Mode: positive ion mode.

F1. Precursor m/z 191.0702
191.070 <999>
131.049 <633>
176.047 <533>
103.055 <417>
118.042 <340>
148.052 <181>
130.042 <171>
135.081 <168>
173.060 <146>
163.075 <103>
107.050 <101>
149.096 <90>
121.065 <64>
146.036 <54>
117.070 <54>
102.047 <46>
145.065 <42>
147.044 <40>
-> The ion is C11H11O3+. Elutes at 7.8 min.
Peak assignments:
  103.055 C8H7+ (loss of C3H4O3)
  107.050 C7H7O+ (loss of C4H4O2)
  117.070 C9H9+ (loss of C2H2O3)
  118.042 C8H6O+•
  121.065 C8H9O+ (loss of C3H2O2)
  130.042 C9H6O+•
  131.049 C9H7O+ (loss of C2H4O2)
  135.081 C9H11O+ (loss of C2O2)
  145.065 C10H9O+ (loss of CH2O2)
  147.044 C9H7O2+ (loss of C2H4O)
  148.052 C9H8O2+•
  163.075 C10H11O2+ (loss of CO)
  173.060 C11H9O2+ (loss of H2O)
  176.047 C10H8O3+•
  191.070 C11H11O3+ precursor

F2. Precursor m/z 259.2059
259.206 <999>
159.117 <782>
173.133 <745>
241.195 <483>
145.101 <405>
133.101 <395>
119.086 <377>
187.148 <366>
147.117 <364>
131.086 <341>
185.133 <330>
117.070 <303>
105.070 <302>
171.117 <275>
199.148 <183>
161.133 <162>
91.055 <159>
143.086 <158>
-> The ion is C18H27O+. Elutes at 7.8 min.
Peak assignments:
  91.055 C7H7+
  105.070 C8H9+
  117.070 C9H9+
  119.086 C9H11+
  131.086 C10H11+
  133.101 C10H13+
  143.086 C11H11+
  145.101 C11H13+
  147.117 C11H15+
  159.117 C12H15+
  161.133 C12H17+ (loss of C6H10O)
  171.117 C13H15+ (loss of C5H12O)
  173.133 C13H17+ (loss of C5H10O)
  185.133 C14H17+ (loss of C4H10O)
  187.148 C14H19+ (loss of C4H8O)
  199.148 C15H19+ (loss of C3H8O)
  241.195 C18H25+ (loss of H2O)
  259.206 C18H27O+ precursor

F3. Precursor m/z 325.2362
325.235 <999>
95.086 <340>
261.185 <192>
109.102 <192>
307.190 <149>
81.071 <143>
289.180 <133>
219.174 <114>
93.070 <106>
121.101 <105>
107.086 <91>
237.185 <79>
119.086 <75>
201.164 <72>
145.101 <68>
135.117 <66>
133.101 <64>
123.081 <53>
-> Unassigned. Elutes at 7.9 min.

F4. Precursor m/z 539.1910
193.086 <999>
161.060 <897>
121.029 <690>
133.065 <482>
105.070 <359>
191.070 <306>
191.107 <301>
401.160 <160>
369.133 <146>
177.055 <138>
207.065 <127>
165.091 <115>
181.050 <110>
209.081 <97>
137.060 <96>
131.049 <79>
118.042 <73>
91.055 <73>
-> The ion is C29H31O10+. Elutes at 7.9 min.
Peak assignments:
  91.055 C7H7+
  105.070 C8H9+
  121.029 C7H5O2+
  131.049 C9H7O+
  133.065 C9H9O+
  137.060 C8H9O2+
  161.060 C10H9O2+
  165.091 C10H13O2+
  177.055 C10H9O3+
  181.050 C9H9O4+
  191.070 C11H11O3+
  191.107 C12H15O2+
  193.086 C11H13O3+
  207.065 C11H11O4+
  209.081 C11H13O4+
  369.133 C21H21O6+
  401.160 C22H25O7+

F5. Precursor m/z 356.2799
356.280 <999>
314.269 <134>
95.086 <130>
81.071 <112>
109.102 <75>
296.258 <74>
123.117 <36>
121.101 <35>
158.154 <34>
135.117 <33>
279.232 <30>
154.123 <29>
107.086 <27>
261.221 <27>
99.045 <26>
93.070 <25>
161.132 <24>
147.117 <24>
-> The ion is C20H38NO4+. Elutes at 7.9 min.
Peak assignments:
  81.071 C6H9+
  93.070 C7H9+
  95.086 C7H11+
  99.045 C5H7O2+
  107.086 C8H11+
  109.102 C8H13+
  121.101 C9H13+
  123.117 C9H15+
  135.117 C10H15+
  147.117 C11H15+
  154.123 C9H16NO+
  158.154 C9H20NO+
  161.132 C12H17+
  261.221 C18H29O+ (loss of C2H9NO3)
  279.232 C18H31O2+ (loss of C2H7NO2)
  296.258 C18H34NO2+ (loss of C2H4O2)
  314.269 C18H36NO3+ (loss of C2H2O)
  356.280 C20H38NO4+ precursor

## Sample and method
Organism: Mus musculus
Mass spectrometer: Q Exactive
Preparation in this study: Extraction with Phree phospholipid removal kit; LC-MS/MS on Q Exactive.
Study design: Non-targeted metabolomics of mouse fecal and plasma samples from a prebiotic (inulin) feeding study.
This injection: treatment: inulin prebiotic; extract: Phree phospholipid removal kit
Dataset: Plasma and Fecal Samples
